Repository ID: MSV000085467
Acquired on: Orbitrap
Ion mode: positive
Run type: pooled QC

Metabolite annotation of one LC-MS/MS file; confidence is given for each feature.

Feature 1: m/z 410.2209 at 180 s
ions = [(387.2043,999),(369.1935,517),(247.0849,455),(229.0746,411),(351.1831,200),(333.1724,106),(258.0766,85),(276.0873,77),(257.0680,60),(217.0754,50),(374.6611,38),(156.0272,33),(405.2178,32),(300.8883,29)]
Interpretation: No annotation.

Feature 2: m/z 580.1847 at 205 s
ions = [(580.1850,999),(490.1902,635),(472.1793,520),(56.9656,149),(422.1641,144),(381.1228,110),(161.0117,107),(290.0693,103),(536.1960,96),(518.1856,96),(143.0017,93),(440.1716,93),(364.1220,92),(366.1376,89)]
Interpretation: No annotation.

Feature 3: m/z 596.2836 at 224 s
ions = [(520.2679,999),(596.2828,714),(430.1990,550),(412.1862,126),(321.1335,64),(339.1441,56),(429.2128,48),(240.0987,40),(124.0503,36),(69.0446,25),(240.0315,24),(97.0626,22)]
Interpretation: No confident match or formula.

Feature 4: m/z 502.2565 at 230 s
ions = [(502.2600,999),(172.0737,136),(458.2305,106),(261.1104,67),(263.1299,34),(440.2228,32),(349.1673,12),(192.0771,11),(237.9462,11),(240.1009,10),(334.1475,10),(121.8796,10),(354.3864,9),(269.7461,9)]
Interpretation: Unassigned.

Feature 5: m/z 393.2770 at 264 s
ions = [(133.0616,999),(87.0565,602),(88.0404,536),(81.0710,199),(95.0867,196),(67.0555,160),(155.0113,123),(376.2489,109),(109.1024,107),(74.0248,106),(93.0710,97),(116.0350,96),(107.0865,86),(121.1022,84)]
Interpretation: No confident match or formula.
